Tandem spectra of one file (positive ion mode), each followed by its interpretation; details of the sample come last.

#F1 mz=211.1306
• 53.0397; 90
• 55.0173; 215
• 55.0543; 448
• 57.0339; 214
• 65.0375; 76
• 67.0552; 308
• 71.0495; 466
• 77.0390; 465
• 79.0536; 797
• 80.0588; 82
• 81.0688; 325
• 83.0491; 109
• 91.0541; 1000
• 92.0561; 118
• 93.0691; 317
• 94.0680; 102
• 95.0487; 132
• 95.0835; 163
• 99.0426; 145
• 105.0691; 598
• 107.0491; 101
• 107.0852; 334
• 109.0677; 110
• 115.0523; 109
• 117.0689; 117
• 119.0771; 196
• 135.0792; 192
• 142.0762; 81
C12H19O3+; most likely C12H18O3 as [M+H]+. No structure assigned. Retention time: 613 s.
Peaks: 53.0397: C4H5+ loss of C8H14O3; 55.0173: C3H3O+ loss of C9H16O2; 55.0543: C4H7+ loss of C8H12O3; 57.0339: C3H5O+ loss of C9H14O2; 65.0375: C5H5+ loss of C7H14O3; 67.0552: C5H7+ loss of C7H12O3; 71.0495: C4H7O+ loss of C8H12O2; 77.0390: C6H5+ loss of C6H14O3; 79.0536: C6H7+ loss of C6H12O3; 81.0688: C6H9+ loss of C6H10O3; 83.0491: C5H7O+ loss of C7H12O2; 91.0541: C7H7+ loss of C5H12O3; 93.0691: C7H9+ loss of C5H10O3; 95.0487: C6H7O+ loss of C6H12O2; 99.0426: C5H7O2+ loss of C7H12O; 105.0691: C8H9+ loss of C4H10O3; 107.0491: C7H7O+ loss of C5H12O2; 107.0852: C8H11+ loss of C4H8O3; 115.0523: C9H7+ loss of C3H12O3; 117.0689: C9H9+ loss of C3H10O3; 135.0792: C9H11O+ loss of C3H8O2

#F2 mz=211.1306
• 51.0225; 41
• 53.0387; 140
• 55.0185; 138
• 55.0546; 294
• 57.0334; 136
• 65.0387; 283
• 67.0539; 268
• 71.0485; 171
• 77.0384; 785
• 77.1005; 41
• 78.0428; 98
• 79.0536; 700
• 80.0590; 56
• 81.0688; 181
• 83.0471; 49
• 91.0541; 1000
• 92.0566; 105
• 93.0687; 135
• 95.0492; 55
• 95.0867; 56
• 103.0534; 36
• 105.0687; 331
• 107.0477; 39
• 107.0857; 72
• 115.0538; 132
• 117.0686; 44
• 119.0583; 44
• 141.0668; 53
C12H19O3+; most likely C12H18O3 as [M+H]+. No structure assigned. Retention time: 613 s.
Peaks: 51.0225: C4H3+ loss of C8H16O3; 53.0387: C4H5+ loss of C8H14O3; 55.0185: C3H3O+ loss of C9H16O2; 55.0546: C4H7+ loss of C8H12O3; 57.0334: C3H5O+ loss of C9H14O2; 65.0387: C5H5+ loss of C7H14O3; 67.0539: C5H7+ loss of C7H12O3; 71.0485: C4H7O+ loss of C8H12O2; 77.0384: C6H5+ loss of C6H14O3; 79.0536: C6H7+ loss of C6H12O3; 81.0688: C6H9+ loss of C6H10O3; 91.0541: C7H7+ loss of C5H12O3; 93.0687: C7H9+ loss of C5H10O3; 95.0492: C6H7O+ loss of C6H12O2; 105.0687: C8H9+ loss of C4H10O3; 107.0857: C8H11+ loss of C4H8O3; 115.0538: C9H7+ loss of C3H12O3; 117.0686: C9H9+ loss of C3H10O3

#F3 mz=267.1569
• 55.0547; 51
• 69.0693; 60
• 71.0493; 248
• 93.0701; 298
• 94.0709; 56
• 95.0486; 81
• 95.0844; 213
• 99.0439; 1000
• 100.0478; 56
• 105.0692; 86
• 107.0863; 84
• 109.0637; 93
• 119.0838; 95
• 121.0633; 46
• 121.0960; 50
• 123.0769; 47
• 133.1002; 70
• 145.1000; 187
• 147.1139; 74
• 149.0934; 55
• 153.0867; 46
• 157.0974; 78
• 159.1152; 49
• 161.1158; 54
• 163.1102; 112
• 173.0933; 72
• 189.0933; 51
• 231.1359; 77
The ion is C15H23O4+. Retention time: 614 s.
Peaks: 55.0547: C4H7+; 69.0693: C5H9+ loss of C10H14O4; 71.0493: C4H7O+ loss of C11H16O3; 93.0701: C7H9+ loss of C8H14O4; 95.0486: C6H7O+ loss of C9H16O3; 95.0844: C7H11+ loss of C8H12O4; 99.0439: C5H7O2+ loss of C10H16O2; 105.0692: C8H9+ loss of C7H14O4; 107.0863: C8H11+ loss of C7H12O4; 109.0637: C7H9O+ loss of C8H14O3; 119.0838: C9H11+ loss of C6H12O4; 121.0633: C8H9O+ loss of C7H14O3; 159.1152: C12H15+ loss of C3H8O4; 161.1158: C8H17O3+ loss of C7H6O; 163.1102: C11H15O+ loss of C4H8O3; 231.1359: C15H19O2+ loss of 2 H2O

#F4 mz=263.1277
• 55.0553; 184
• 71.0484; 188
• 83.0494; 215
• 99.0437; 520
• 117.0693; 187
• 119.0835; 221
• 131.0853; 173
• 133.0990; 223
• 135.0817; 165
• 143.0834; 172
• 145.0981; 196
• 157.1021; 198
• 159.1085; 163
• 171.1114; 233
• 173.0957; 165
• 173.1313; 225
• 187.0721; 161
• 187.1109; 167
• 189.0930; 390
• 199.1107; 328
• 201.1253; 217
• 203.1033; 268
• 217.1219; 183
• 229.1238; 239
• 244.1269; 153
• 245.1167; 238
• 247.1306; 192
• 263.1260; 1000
The ion is C15H19O4+. Retention time: 615 s.
Peaks: 55.0553: C4H7+; 71.0484: C4H7O+ loss of C11H12O3; 83.0494: C5H7O+ loss of C10H12O3; 99.0437: C5H7O2+ loss of C10H12O2; 117.0693: C9H9+ loss of C6H10O4; 119.0835: C9H11+ loss of C6H8O4; 143.0834: C11H11+ loss of C4H8O4; 173.0957: C12H13O+ loss of C3H6O3; 173.1313: C13H17+ loss of C2H2O4; 187.1109: C13H15O+ loss of C2H4O3; 199.1107: C14H15O+ loss of CH2O2 + H2O; 201.1253: C14H17O+ loss of CH2O3; 217.1219: C14H17O2+ loss of CH2O2; 245.1167: C15H17O3+ loss of H2O; 263.1260: C15H19O4+ (precursor)

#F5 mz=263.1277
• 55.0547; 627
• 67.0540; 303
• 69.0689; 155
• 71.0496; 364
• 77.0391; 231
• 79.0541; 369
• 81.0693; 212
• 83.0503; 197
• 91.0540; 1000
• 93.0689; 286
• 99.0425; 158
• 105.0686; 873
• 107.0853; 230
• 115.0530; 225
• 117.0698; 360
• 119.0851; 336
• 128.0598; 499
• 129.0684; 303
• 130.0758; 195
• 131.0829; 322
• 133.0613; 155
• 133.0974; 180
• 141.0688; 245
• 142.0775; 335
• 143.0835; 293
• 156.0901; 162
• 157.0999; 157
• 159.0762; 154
C15H19O4+; most likely C15H18O4 as [M+H]+. No structure assigned. Likely class: Prenol lipids. Retention time: 615 s.
Peaks: 55.0547: C4H7+; 67.0540: C5H7+ loss of C10H12O4; 69.0689: C5H9+ loss of C10H10O4; 71.0496: C4H7O+ loss of C11H12O3; 77.0391: C6H5+ loss of C9H14O4; 79.0541: C6H7+ loss of C9H12O4; 81.0693: C6H9+ loss of C9H10O4; 83.0503: C5H7O+ loss of C10H12O3; 91.0540: C7H7+ loss of C8H12O4; 93.0689: C7H9+ loss of C8H10O4; 99.0425: C5H7O2+ loss of C10H12O2; 105.0686: C8H9+ loss of C7H10O4; 107.0853: C8H11+ loss of C7H8O4; 115.0530: C9H7+ loss of C6H12O4; 117.0698: C9H9+ loss of C6H10O4; 119.0851: C9H11+ loss of C6H8O4; 141.0688: C11H9+ loss of C4H10O4; 143.0835: C11H11+ loss of C4H8O4; 157.0999: C12H13+ loss of C3H6O4

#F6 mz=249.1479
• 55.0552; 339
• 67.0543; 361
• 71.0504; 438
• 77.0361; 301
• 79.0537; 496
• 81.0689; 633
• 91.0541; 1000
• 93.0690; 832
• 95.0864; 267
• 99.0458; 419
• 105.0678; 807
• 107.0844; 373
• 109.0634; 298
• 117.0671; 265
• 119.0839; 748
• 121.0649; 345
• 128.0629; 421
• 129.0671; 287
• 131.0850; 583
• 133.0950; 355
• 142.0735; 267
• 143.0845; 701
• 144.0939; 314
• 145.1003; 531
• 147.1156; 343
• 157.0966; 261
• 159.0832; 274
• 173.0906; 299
The ion is C15H21O3+. Retention time: 616 s.
Peaks: 55.0552: C4H7+ loss of C11H14O3; 67.0543: C5H7+ loss of C10H14O3; 79.0537: C6H7+ loss of C9H14O3; 81.0689: C6H9+ loss of C9H12O3; 91.0541: C7H7+ loss of C8H14O3; 93.0690: C7H9+ loss of C8H12O3; 95.0864: C7H11+ loss of C8H10O3; 105.0678: C8H9+ loss of C7H12O3; 107.0844: C8H11+ loss of C7H10O3; 109.0634: C7H9O+ loss of C8H12O2; 119.0839: C9H11+ loss of C6H10O3; 121.0649: C8H9O+ loss of C7H12O2; 143.0845: C11H11+ loss of C4H10O3; 147.1156: C11H15+ loss of C4H6O3

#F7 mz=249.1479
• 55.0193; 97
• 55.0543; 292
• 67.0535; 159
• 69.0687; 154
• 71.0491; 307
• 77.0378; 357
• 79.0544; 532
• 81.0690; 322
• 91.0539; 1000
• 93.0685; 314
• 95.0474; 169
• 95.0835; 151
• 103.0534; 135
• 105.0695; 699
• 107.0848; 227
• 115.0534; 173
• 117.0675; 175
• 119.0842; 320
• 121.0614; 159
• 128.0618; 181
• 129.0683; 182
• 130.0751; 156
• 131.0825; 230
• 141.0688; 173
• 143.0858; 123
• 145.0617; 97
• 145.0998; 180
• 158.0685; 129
C15H21O3+; most likely C15H20O3 as [M+H]+. No structure assigned. Likely class: Prenol lipids. Retention time: 616 s.
Peaks: 55.0543: C4H7+ loss of C11H14O3; 67.0535: C5H7+ loss of C10H14O3; 69.0687: C5H9+ loss of C10H12O3; 71.0491: C4H7O+ loss of C11H14O2; 77.0378: C6H5+ loss of C9H16O3; 79.0544: C6H7+ loss of C9H14O3; 81.0690: C6H9+ loss of C9H12O3; 91.0539: C7H7+ loss of C8H14O3; 93.0685: C7H9+ loss of C8H12O3; 95.0474: C6H7O+ loss of C9H14O2; 103.0534: C8H7+ loss of C7H14O3; 105.0695: C8H9+ loss of C7H12O3; 107.0848: C8H11+ loss of C7H10O3; 115.0534: C9H7+ loss of C6H14O3; 119.0842: C9H11+ loss of C6H10O3; 143.0858: C11H11+ loss of C4H10O3

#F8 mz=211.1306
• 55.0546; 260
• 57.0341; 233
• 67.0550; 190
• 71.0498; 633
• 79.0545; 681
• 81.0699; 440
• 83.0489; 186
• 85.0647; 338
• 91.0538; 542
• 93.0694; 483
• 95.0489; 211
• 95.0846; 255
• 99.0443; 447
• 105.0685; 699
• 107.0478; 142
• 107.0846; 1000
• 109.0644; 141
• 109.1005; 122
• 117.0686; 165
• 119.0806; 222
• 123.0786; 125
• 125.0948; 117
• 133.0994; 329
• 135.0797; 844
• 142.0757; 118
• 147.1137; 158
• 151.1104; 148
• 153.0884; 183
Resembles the [M+H-2H2O]+ spectrum of Dihydrojasmonic Acid (CCCCCC1C(=O)CCC1CC(=O)O, m/z 177.1274); the precursor differs by +H2O2. Ion formula C12H19O3+. Treat the relationship as a lead only. Retention time: 617 s.
Peaks: 55.0546: C4H7+ loss of C8H12O3; 67.0550: C5H7+ loss of C7H12O3; 71.0498: C4H7O+ loss of C8H12O2; 79.0545: C6H7+ loss of C6H12O3; 81.0699: C6H9+ loss of C6H10O3; 83.0489: C5H7O+ loss of C7H12O2; 91.0538: C7H7+ loss of C5H12O3; 93.0694: C7H9+ loss of C5H10O3; 95.0489: C6H7O+ loss of C6H12O2; 95.0846: C7H11+ loss of C5H8O3; 99.0443: C5H7O2+ loss of C7H12O; 105.0685: C8H9+ loss of C4H10O3; 107.0478: C7H7O+ loss of C5H12O2; 107.0846: C8H11+ loss of C4H8O3; 109.0644: C7H9O+ loss of C5H10O2; 117.0686: C9H9+ loss of C3H10O3; 123.0786: C8H11O+ loss of C4H8O2; 135.0797: C9H11O+ loss of C3H8O2

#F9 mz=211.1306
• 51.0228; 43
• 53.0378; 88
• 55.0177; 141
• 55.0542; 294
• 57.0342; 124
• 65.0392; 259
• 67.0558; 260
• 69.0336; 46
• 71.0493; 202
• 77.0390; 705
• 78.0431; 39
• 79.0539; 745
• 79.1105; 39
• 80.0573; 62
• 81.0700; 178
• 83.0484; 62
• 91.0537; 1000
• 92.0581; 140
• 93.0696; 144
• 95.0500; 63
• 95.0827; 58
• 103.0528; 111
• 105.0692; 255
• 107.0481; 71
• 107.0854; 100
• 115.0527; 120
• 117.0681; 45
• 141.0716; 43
C12H19O3+; most likely C12H18O3 as [M+H]+. No structure assigned. Retention time: 618 s.
Peaks: 51.0228: C4H3+ loss of C8H16O3; 53.0378: C4H5+ loss of C8H14O3; 55.0177: C3H3O+ loss of C9H16O2; 55.0542: C4H7+ loss of C8H12O3; 57.0342: C3H5O+ loss of C9H14O2; 65.0392: C5H5+ loss of C7H14O3; 69.0336: C4H5O+ loss of C8H14O2; 71.0493: C4H7O+ loss of C8H12O2; 77.0390: C6H5+ loss of C6H14O3; 79.0539: C6H7+ loss of C6H12O3; 81.0700: C6H9+ loss of C6H10O3; 83.0484: C5H7O+ loss of C7H12O2; 91.0537: C7H7+ loss of C5H12O3; 93.0696: C7H9+ loss of C5H10O3; 95.0500: C6H7O+ loss of C6H12O2; 103.0528: C8H7+ loss of C4H12O3; 105.0692: C8H9+ loss of C4H10O3; 107.0481: C7H7O+ loss of C5H12O2; 107.0854: C8H11+ loss of C4H8O3; 115.0527: C9H7+ loss of C3H12O3; 117.0681: C9H9+ loss of C3H10O3

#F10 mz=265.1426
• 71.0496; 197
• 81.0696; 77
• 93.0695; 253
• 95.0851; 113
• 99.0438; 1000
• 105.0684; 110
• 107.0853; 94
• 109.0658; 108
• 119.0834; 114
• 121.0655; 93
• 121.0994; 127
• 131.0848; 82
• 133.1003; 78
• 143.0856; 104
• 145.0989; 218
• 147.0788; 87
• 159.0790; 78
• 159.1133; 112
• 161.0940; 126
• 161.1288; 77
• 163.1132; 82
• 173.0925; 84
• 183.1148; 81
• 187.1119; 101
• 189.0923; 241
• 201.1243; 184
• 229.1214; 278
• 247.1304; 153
The ion is C15H21O4+. Retention time: 618 s.
Peaks: 71.0496: C4H7O+ loss of C11H14O3; 81.0696: C6H9+ loss of C9H12O4; 93.0695: C7H9+ loss of C8H12O4; 95.0851: C7H11+ loss of C8H10O4; 99.0438: C5H7O2+ loss of C10H14O2; 105.0684: C8H9+ loss of C7H12O4; 107.0853: C8H11+ loss of C7H10O4; 109.0658: C7H9O+ loss of C8H12O3; 119.0834: C9H11+ loss of C6H10O4; 121.0655: C8H9O+ loss of C7H12O3; 143.0856: C11H11+ loss of C4H10O4; 147.0788: C10H11O+ loss of C5H10O3; 159.0790: C11H11O+ loss of C4H10O3; 161.0940: C11H13O+ loss of C4H8O3; 183.1148: C14H15+ loss of CH6O4; 187.1119: C13H15O+ loss of C2H6O3; 229.1214: C15H17O2+ loss of 2 H2O; 247.1304: C15H19O3+ loss of H2O

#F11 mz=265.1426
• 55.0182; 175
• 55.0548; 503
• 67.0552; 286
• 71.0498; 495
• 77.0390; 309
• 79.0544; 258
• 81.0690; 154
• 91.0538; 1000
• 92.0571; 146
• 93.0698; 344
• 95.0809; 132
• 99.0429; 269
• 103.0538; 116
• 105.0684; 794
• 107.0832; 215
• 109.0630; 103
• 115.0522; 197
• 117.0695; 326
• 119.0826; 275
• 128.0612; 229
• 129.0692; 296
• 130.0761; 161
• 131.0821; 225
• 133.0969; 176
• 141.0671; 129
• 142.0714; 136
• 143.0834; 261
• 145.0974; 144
C15H21O4+; most likely C15H20O4 as [M+H]+. No structure assigned. Likely class: Prenol lipids. Retention time: 619 s.
Structure candidates for C15H20O4 [M+H]+, most likely first: C=C1C(=O)OCC1CC=C(C)CC1CC(C)C(=O)O1: 28%; none of these: 72%
Peaks: 55.0182: C3H3O+; 55.0548: C4H7+; 67.0552: C5H7+ loss of C10H14O4; 71.0498: C4H7O+ loss of C11H14O3; 77.0390: C6H5+ loss of C9H16O4; 79.0544: C6H7+ loss of C9H14O4; 81.0690: C6H9+ loss of C9H12O4; 91.0538: C7H7+ loss of C8H14O4; 93.0698: C7H9+ loss of C8H12O4; 99.0429: C5H7O2+ loss of C10H14O2; 103.0538: C8H7+ loss of C7H14O4; 105.0684: C8H9+ loss of C7H12O4; 109.0630: C7H9O+ loss of C8H12O3; 115.0522: C9H7+ loss of C6H14O4; 117.0695: C9H9+ loss of C6H12O4; 143.0834: C11H11+ loss of C4H10O4

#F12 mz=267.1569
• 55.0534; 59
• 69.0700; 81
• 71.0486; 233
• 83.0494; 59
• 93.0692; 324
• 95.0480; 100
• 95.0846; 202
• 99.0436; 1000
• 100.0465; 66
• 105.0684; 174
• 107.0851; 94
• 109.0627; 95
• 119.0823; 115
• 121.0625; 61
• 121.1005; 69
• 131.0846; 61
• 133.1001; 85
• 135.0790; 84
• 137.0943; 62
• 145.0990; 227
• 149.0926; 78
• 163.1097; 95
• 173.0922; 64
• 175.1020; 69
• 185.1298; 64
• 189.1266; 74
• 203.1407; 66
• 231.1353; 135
The ion is C15H23O4+. Retention time: 619 s.
Peaks: 55.0534: C4H7+; 69.0700: C5H9+ loss of C10H14O4; 71.0486: C4H7O+ loss of C11H16O3; 83.0494: C5H7O+ loss of C10H16O3; 93.0692: C7H9+ loss of C8H14O4; 95.0480: C6H7O+ loss of C9H16O3; 95.0846: C7H11+ loss of C8H12O4; 99.0436: C5H7O2+ loss of C10H16O2; 105.0684: C8H9+ loss of C7H14O4; 107.0851: C8H11+ loss of C7H12O4; 109.0627: C7H9O+ loss of C8H14O3; 135.0790: C9H11O+ loss of C6H12O3; 137.0943: C9H13O+ loss of C6H10O3; 163.1097: C11H15O+ loss of C4H8O3; 185.1298: C14H17+ loss of CH6O4; 189.1266: C13H17O+ loss of C2H6O3; 203.1407: C14H19O+ loss of CH2O2 + H2O; 231.1353: C15H19O2+ loss of 2 H2O

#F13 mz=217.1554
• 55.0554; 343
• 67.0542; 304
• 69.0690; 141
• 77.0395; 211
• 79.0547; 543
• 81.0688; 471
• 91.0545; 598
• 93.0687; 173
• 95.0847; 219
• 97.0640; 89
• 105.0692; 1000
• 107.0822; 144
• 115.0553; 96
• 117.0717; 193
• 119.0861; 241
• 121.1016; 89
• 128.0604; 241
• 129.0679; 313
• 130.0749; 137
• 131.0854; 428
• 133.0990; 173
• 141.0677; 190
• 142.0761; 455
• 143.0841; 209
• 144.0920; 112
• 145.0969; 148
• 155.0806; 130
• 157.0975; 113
The ion is C15H21O+. Retention time: 622 s.
Peaks: 55.0554: C4H7+ loss of C11H14O; 67.0542: C5H7+ loss of C10H14O; 69.0690: C5H9+ loss of C10H12O; 77.0395: C6H5+ loss of C9H16O; 79.0547: C6H7+ loss of C9H14O; 81.0688: C6H9+ loss of C9H12O; 91.0545: C7H7+ loss of C8H14O; 93.0687: C7H9+ loss of C8H12O; 95.0847: C7H11+ loss of C8H10O; 97.0640: C6H9O+ loss of C9H12; 105.0692: C8H9+ loss of C7H12O; 119.0861: C9H11+ loss of C6H10O; 143.0841: C11H11+ loss of C4H10O

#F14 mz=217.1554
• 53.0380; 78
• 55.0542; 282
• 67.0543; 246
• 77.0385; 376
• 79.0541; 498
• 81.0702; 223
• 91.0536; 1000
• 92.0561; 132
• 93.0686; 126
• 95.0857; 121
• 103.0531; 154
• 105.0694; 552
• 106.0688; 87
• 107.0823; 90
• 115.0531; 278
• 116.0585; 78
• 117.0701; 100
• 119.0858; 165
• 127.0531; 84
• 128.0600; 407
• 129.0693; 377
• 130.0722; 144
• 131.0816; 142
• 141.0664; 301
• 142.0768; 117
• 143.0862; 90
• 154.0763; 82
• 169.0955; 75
The ion is C15H21O+. Retention time: 622 s.
Peaks: 53.0380: C4H5+ loss of C11H16O; 55.0542: C4H7+ loss of C11H14O; 67.0543: C5H7+ loss of C10H14O; 77.0385: C6H5+ loss of C9H16O; 79.0541: C6H7+ loss of C9H14O; 81.0702: C6H9+ loss of C9H12O; 91.0536: C7H7+ loss of C8H14O; 93.0686: C7H9+ loss of C8H12O; 95.0857: C7H11+ loss of C8H10O; 103.0531: C8H7+ loss of C7H14O; 105.0694: C8H9+ loss of C7H12O; 115.0531: C9H7+ loss of C6H14O; 117.0701: C9H9+ loss of C6H12O; 119.0858: C9H11+ loss of C6H10O; 143.0862: C11H11+ loss of C4H10O

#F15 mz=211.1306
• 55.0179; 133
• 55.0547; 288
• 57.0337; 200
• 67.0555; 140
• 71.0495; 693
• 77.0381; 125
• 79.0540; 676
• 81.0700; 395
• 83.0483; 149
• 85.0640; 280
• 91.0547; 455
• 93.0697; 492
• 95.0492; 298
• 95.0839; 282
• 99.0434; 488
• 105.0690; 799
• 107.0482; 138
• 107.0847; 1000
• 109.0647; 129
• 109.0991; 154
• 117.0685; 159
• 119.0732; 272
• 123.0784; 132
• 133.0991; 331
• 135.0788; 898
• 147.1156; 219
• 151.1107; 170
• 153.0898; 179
C12H19O3+; most likely C12H18O3 as [M+H]+. No structure assigned. Retention time: 623 s.
Peaks: 55.0179: C3H3O+ loss of C9H16O2; 55.0547: C4H7+ loss of C8H12O3; 57.0337: C3H5O+ loss of C9H14O2; 71.0495: C4H7O+ loss of C8H12O2; 77.0381: C6H5+ loss of C6H14O3; 79.0540: C6H7+ loss of C6H12O3; 81.0700: C6H9+ loss of C6H10O3; 83.0483: C5H7O+ loss of C7H12O2; 85.0640: C5H9O+ loss of C7H10O2; 91.0547: C7H7+ loss of C5H12O3; 93.0697: C7H9+ loss of C5H10O3; 95.0492: C6H7O+ loss of C6H12O2; 95.0839: C7H11+ loss of C5H8O3; 99.0434: C5H7O2+ loss of C7H12O; 105.0690: C8H9+ loss of C4H10O3; 107.0482: C7H7O+ loss of C5H12O2; 107.0847: C8H11+ loss of C4H8O3; 109.0647: C7H9O+ loss of C5H10O2; 109.0991: C8H13+ loss of C4H6O3; 117.0685: C9H9+ loss of C3H10O3; 123.0784: C8H11O+ loss of C4H8O2; 135.0788: C9H11O+ loss of C3H8O2; 147.1156: C11H15+ loss of CH2O2 + H2O; 151.1107: C10H15O+ loss of C2H4O2; 153.0898: C9H13O2+ loss of C3H6O

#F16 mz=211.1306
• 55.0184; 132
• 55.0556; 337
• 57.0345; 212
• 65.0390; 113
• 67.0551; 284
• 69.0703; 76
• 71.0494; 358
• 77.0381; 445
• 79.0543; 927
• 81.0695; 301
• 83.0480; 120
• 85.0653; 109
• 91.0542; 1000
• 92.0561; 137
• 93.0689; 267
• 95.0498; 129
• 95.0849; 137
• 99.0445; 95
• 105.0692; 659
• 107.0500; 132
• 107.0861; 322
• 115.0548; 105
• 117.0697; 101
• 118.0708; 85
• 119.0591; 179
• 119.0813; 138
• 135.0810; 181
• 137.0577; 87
C12H19O3+; most likely C12H18O3 as [M+H]+. No structure assigned. Retention time: 623 s.
Peaks: 55.0184: C3H3O+ loss of C9H16O2; 57.0345: C3H5O+ loss of C9H14O2; 65.0390: C5H5+ loss of C7H14O3; 67.0551: C5H7+ loss of C7H12O3; 69.0703: C5H9+ loss of C7H10O3; 71.0494: C4H7O+ loss of C8H12O2; 77.0381: C6H5+ loss of C6H14O3; 79.0543: C6H7+ loss of C6H12O3; 81.0695: C6H9+ loss of C6H10O3; 83.0480: C5H7O+ loss of C7H12O2; 85.0653: C5H9O+ loss of C7H10O2; 91.0542: C7H7+ loss of C5H12O3; 93.0689: C7H9+ loss of C5H10O3; 95.0498: C6H7O+ loss of C6H12O2; 95.0849: C7H11+ loss of C5H8O3; 99.0445: C5H7O2+ loss of C7H12O; 105.0692: C8H9+ loss of C4H10O3; 107.0500: C7H7O+ loss of C5H12O2; 107.0861: C8H11+ loss of C4H8O3; 115.0548: C9H7+ loss of C3H12O3; 117.0697: C9H9+ loss of C3H10O3; 135.0810: C9H11O+ loss of C3H8O2; 137.0577: C8H9O2+ loss of C4H10O

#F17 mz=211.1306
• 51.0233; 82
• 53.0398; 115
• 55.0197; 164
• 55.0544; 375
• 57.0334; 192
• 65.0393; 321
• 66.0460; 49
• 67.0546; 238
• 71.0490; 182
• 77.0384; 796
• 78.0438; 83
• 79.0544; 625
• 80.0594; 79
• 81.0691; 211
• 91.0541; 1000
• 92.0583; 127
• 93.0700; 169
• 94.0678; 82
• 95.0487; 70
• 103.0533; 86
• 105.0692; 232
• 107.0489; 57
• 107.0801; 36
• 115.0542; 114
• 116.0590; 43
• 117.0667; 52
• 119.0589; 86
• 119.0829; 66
C12H19O3+; most likely C12H18O3 as [M+H]+. No structure assigned. Retention time: 624 s.
Peaks: 51.0233: C4H3+ loss of C8H16O3; 53.0398: C4H5+ loss of C8H14O3; 55.0544: C4H7+ loss of C8H12O3; 57.0334: C3H5O+ loss of C9H14O2; 65.0393: C5H5+ loss of C7H14O3; 67.0546: C5H7+ loss of C7H12O3; 71.0490: C4H7O+ loss of C8H12O2; 77.0384: C6H5+ loss of C6H14O3; 79.0544: C6H7+ loss of C6H12O3; 81.0691: C6H9+ loss of C6H10O3; 91.0541: C7H7+ loss of C5H12O3; 93.0700: C7H9+ loss of C5H10O3; 95.0487: C6H7O+ loss of C6H12O2; 103.0533: C8H7+ loss of C4H12O3; 105.0692: C8H9+ loss of C4H10O3; 107.0489: C7H7O+ loss of C5H12O2; 115.0542: C9H7+ loss of C3H12O3

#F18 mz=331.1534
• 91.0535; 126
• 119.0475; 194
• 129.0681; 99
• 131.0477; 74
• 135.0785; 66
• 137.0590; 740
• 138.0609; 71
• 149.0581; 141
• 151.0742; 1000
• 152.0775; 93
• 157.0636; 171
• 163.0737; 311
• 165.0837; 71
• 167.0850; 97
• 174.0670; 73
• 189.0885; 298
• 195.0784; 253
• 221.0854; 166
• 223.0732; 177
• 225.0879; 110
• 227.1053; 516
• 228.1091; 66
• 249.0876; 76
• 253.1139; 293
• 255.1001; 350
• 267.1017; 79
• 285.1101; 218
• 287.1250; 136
C19H23O5+; most likely C19H22O5 as [M+H]+. No structure assigned. Retention time: 624 s.
Peaks: 91.0535: C7H7+; 119.0475: C8H7O+; 131.0477: C9H7O+; 135.0785: C9H11O+ loss of C10H12O4; 137.0590: C8H9O2+ loss of C11H14O3; 149.0581: C9H9O2+ loss of C10H14O3; 151.0742: C9H11O2+ loss of C10H12O3; 157.0636: C11H9O+ loss of C8H14O4; 163.0737: C10H11O2+ loss of C9H12O3; 167.0850: C13H11+ loss of C6H12O5; 189.0885: C12H13O2+ loss of C7H10O3; 195.0784: C14H11O+ loss of C5H12O4; 225.0879: C15H13O2+ loss of C4H10O3; 227.1053: C15H15O2+ loss of C4H8O3; 249.0876: C17H13O2+ loss of C2H10O3; 255.1001: C16H15O3+ loss of C3H8O2; 267.1017: C17H15O3+ loss of C2H8O2; 285.1101: C17H17O4+ loss of C2H6O; 287.1250: C17H19O4+ loss of C2H4O

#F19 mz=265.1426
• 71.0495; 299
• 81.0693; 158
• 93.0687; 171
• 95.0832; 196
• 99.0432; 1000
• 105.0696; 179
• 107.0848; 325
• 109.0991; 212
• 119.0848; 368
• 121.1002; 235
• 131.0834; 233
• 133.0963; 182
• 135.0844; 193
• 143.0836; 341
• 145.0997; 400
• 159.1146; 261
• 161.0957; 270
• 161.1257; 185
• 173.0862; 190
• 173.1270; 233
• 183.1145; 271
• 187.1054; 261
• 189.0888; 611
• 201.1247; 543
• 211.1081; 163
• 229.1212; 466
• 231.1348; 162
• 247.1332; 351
The ion is C15H21O4+. Retention time: 625 s.
Peaks: 71.0495: C4H7O+ loss of C11H14O3; 81.0693: C6H9+ loss of C9H12O4; 93.0687: C7H9+ loss of C8H12O4; 99.0432: C5H7O2+ loss of C10H14O2; 105.0696: C8H9+ loss of C7H12O4; 107.0848: C8H11+ loss of C7H10O4; 119.0848: C9H11+ loss of C6H10O4; 143.0836: C11H11+ loss of C4H10O4; 159.1146: C12H15+ loss of C3H6O4; 161.0957: C11H13O+ loss of C4H8O3; 183.1145: C14H15+ loss of CH6O4; 189.0888: C12H13O2+ loss of C3H8O2; 201.1247: C14H17O+ loss of CH2O2 + H2O; 229.1212: C15H17O2+ loss of 2 H2O; 247.1332: C15H19O3+ loss of H2O

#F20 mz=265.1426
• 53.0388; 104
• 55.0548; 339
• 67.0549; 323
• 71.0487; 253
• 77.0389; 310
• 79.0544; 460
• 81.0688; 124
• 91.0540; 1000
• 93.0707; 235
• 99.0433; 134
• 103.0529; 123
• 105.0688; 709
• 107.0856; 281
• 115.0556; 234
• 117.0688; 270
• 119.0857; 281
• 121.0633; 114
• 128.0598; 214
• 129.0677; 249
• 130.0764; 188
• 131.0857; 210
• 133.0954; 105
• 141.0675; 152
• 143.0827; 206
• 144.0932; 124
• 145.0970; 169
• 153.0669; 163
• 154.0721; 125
C15H21O4+; most likely C15H20O4 as [M+H]+. No structure assigned. Likely class: Prenol lipids. Retention time: 626 s.
Structure candidates for C15H20O4 [M+H]+, most likely first: C=C1C(=O)OCC1CC=C(C)CC1CC(C)C(=O)O1: 28%; none of these: 72%
Peaks: 53.0388: C4H5+; 55.0548: C4H7+; 67.0549: C5H7+ loss of C10H14O4; 71.0487: C4H7O+ loss of C11H14O3; 77.0389: C6H5+ loss of C9H16O4; 79.0544: C6H7+ loss of C9H14O4; 81.0688: C6H9+ loss of C9H12O4; 91.0540: C7H7+ loss of C8H14O4; 93.0707: C7H9+ loss of C8H12O4; 99.0433: C5H7O2+ loss of C10H14O2; 103.0529: C8H7+ loss of C7H14O4; 105.0688: C8H9+ loss of C7H12O4; 107.0856: C8H11+ loss of C7H10O4; 117.0688: C9H9+ loss of C6H12O4; 119.0857: C9H11+ loss of C6H10O4; 121.0633: C8H9O+ loss of C7H12O3

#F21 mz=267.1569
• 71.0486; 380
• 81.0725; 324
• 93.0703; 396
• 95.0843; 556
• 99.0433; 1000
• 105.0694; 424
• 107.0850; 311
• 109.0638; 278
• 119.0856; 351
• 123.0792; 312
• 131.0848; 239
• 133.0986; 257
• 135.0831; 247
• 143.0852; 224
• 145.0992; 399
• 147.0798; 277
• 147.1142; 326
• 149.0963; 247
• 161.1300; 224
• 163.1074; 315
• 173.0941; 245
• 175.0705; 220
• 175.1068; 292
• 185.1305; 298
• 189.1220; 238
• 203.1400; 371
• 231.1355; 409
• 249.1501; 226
The ion is C15H23O4+. Retention time: 627 s.
Peaks: 71.0486: C4H7O+ loss of C11H16O3; 93.0703: C7H9+ loss of C8H14O4; 95.0843: C7H11+ loss of C8H12O4; 99.0433: C5H7O2+ loss of C10H16O2; 105.0694: C8H9+ loss of C7H14O4; 107.0850: C8H11+ loss of C7H12O4; 109.0638: C7H9O+ loss of C8H14O3; 119.0856: C9H11+ loss of C6H12O4; 123.0792: C8H11O+ loss of C7H12O3; 143.0852: C11H11+ loss of C4H12O4; 147.0798: C10H11O+ loss of C5H12O3; 149.0963: C10H13O+ loss of C5H10O3; 173.0941: C12H13O+ loss of C3H10O3; 185.1305: C14H17+ loss of CH6O4; 231.1355: C15H19O2+ loss of 2 H2O

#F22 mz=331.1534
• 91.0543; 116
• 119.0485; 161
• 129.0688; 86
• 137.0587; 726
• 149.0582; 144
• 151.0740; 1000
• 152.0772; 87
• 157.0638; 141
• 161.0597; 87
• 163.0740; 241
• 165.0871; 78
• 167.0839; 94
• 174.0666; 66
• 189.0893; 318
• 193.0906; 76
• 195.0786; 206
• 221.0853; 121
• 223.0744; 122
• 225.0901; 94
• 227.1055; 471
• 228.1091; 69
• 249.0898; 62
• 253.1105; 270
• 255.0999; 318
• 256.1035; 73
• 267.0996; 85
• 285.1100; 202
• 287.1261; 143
C19H23O5+; most likely C19H22O5 as [M+H]+. No structure assigned. Retention time: 630 s.
Peaks: 91.0543: C7H7+; 119.0485: C8H7O+; 137.0587: C8H9O2+ loss of C11H14O3; 149.0582: C9H9O2+ loss of C10H14O3; 151.0740: C9H11O2+ loss of C10H12O3; 157.0638: C11H9O+ loss of C8H14O4; 161.0597: C10H9O2+ loss of C9H14O3; 163.0740: C10H11O2+ loss of C9H12O3; 167.0839: C13H11+ loss of C6H12O5; 189.0893: C12H13O2+ loss of C7H10O3; 195.0786: C14H11O+ loss of C5H12O4; 225.0901: C15H13O2+ loss of C4H10O3; 227.1055: C15H15O2+ loss of C4H8O3; 249.0898: C17H13O2+ loss of C2H10O3; 255.0999: C16H15O3+ loss of C3H8O2; 267.0996: C17H15O3+ loss of C2H8O2; 285.1100: C17H17O4+ loss of C2H6O; 287.1261: C17H19O4+ loss of C2H4O

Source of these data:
Organism or sample type: Sarcandra hainanensis
MS platform: 6520B Q-TOF LC/MS
Study design: UPLC-MS/MS profiling of a Sarcandra hainanensis plant extract to discover lindenane sesquiterpenoids. Runs differ only by the precursor m/z range acquired; there is no comparison between experimental groups.
Preparation in this study: Plant extract analysed by UPLC-MS/MS on an Agilent 6520B Q-TOF in positive mode, with separate acquisitions for precursor ranges 200-400, 400-600 and 600-1000.
Material: plant extract
Data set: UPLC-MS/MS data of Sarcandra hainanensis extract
